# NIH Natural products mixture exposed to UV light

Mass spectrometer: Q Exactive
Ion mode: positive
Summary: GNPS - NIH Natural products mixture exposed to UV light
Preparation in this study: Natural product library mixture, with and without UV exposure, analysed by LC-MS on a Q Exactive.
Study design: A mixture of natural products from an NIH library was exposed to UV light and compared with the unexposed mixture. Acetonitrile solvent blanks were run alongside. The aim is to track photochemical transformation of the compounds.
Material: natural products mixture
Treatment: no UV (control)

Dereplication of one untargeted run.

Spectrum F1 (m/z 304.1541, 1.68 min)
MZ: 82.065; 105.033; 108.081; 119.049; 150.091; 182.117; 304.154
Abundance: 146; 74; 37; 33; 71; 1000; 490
ann: C5H8N+; C7H5O+ benzoyl; C7H10N+ loss of C10H12O4; C8H7O+ loss of C9H15NO3; C9H12NO+ loss of C8H10O3; C10H16NO2+ (*C1CC2CCC(C1C(=O)OC)N2C); C17H22NO4+ (precursor)
Call: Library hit: Cocaine; C17H21NO4; [M+H]+; COC(=O)C1C(OC(=O)c2ccccc2)CC2CCC1N2C.

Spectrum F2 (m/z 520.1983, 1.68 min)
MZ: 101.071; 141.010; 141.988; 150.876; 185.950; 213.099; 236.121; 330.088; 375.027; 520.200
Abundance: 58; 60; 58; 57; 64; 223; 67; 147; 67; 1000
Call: Not annotated.

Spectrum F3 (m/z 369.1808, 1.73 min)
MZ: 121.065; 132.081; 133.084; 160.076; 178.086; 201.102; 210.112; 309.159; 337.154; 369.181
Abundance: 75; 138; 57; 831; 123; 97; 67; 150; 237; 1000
ann: -; C9H10N+; -; C10H10NO+; C10H12NO2+ loss of C11H13NO2; C12H13N2O+ loss of C9H12O3; C11H16NO3+ loss of C10H9NO; C19H21N2O2+ (*C1=COC(C)C2CN3CCC4(C(=O)Nc5ccccc54)C3CC12); C20H21N2O3+ loss of CH4O; C21H25N2O4+ (precursor)
Call: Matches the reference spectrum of Mitraphylline. Formula C21H24N2O4, ion [M+H]+, structure COC(=O)C1=COC(C)C2CN3CCC4(C(=O)Nc5ccccc54)C3CC12. (Organoheterocyclic compounds > Indolizidines)

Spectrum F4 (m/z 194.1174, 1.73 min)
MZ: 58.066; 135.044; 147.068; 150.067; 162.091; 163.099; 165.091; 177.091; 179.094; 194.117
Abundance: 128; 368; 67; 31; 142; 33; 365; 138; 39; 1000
ann: C3H8N+ loss of C8H8O2; C8H7O2+ loss of C3H9N; C9H9NO+•; -; C10H12NO+ loss of CH4O; -; C10H13O2+ loss of CH3N; C11H13O2+ loss of NH3; -; C11H16NO2+ (precursor)
Call: The ion is C11H16NO2+. Estimated probability 1.00.

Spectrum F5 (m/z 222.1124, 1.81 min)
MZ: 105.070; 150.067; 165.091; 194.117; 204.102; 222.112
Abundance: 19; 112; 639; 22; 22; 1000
ann: -; C9H10O2+•; C10H13O2+ loss of C2H3NO; -; -; C12H16NO3+ (precursor)
Call: The ion is C12H16NO3+. Likely class: Isoquinolines and derivatives. Estimated probability 1.00.

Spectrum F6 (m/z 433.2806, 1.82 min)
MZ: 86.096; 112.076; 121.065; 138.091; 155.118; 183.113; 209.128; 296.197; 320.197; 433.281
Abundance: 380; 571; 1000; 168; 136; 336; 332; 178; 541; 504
ann: -; C6H10NO+; C8H9O+; C8H12NO+; C8H15N2O+; C9H15N2O2+; C11H17N2O2+; C15H26N3O3+ loss of C8H11NO; C17H26N3O3+ loss of C6H11NO; C23H37N4O4+ (precursor)
Call: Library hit: COc1ccccc1CNC(=O)C(C)NC(=O)C1CCN(C(=O)C(N)CC(C)C)CC1; C23H36N4O4; [M+H]+. No standard was run, so an isomer is possible.

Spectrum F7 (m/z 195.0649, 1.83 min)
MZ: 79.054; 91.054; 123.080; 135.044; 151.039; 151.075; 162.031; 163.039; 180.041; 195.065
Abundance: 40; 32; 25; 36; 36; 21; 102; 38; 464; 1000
ann: C6H7+ loss of C4H4O4; C7H7+ benzyl/tropylium; C8H11O+ loss of C2O3; C8H7O2+ methylenedioxybenzyl or methoxybenzoyl; C8H7O3+ loss of C2H4O; C9H11O2+ loss of CO2; C9H6O3+•; C9H7O3+ loss of CH4O; C9H8O4+•; C10H11O4+ (precursor)
Call: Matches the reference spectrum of Meconin. Formula C10H10O4, ion [M+H]+, structure COc1ccc2c(c1OC)C(=O)OC2.

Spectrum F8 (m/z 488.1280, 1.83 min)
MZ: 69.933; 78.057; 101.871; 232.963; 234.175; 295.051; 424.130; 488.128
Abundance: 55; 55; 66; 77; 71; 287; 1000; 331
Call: Unassigned.

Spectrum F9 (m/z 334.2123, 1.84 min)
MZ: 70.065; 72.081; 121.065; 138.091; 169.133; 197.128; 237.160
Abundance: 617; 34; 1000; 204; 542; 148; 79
ann: C4H8N+; -; C8H9O+; C8H12NO+ loss of C10H16N2O2; C9H17N2O+ loss of C9H11NO2; C10H17N2O2+ loss of C8H11NO; C13H21N2O2+ loss of C5H7NO
Call: C18H28N3O3+; most likely C18H27N3O3 as [M+H]+. No structure assigned. Likely class: Carboxylic acids and derivatives. Estimated probability 0.99.
Structure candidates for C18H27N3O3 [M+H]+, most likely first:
COc1ccccc1CNC(=O)C(NC(=O)C1CCCN1)C(C)C (in silico) (0.15)
something else (0.85)

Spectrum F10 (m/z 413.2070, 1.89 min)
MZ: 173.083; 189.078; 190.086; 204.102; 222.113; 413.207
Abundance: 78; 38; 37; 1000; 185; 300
ann: -; -; C11H12NO2+; C12H14NO2+; C12H16NO3+ loss of C11H13NO2; C23H29N2O5+ (precursor)
Call: [M+H]+ of C23H28N2O5. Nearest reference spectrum Reserpiline, COC(=O)C1=COC(C)C2CN3CCc4c([nH]c5cc(OC)c(OC)cc45)C3CC12; the fit is partial, so an isomer is as likely. Belongs to Alkaloids and derivatives / Yohimbine alkaloids.

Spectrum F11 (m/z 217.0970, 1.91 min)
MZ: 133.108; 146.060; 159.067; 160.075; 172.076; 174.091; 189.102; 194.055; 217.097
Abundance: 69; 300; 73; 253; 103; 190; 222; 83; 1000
ann: -; C9H8NO+ loss of C3H5NO; C10H9NO+•; C10H10NO+ loss of C2H3NO; C11H10NO+ loss of CH3NO; C11H12NO+ loss of HNCO; C11H13N2O+ loss of CO; -; C12H13N2O2+ (precursor)
Call: The ion is C12H13N2O2+. Estimated probability 1.00.

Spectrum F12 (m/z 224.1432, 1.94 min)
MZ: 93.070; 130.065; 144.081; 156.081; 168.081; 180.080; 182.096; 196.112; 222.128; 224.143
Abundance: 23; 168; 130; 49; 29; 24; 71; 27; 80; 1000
ann: C7H9+ loss of C9H9N; C9H8N+ loss of C7H10; C10H10N+ loss of C6H8; C11H10N+ loss of C5H8; C12H10N+ loss of C4H8; C13H10N+ loss of C3H8; C13H12N+ loss of C3H6; C14H14N+ loss of C2H4; -; C16H18N+ (precursor)
Call: C16H18N+; most likely C16H17N as [M+H]+. No structure assigned. Estimated probability 0.76.
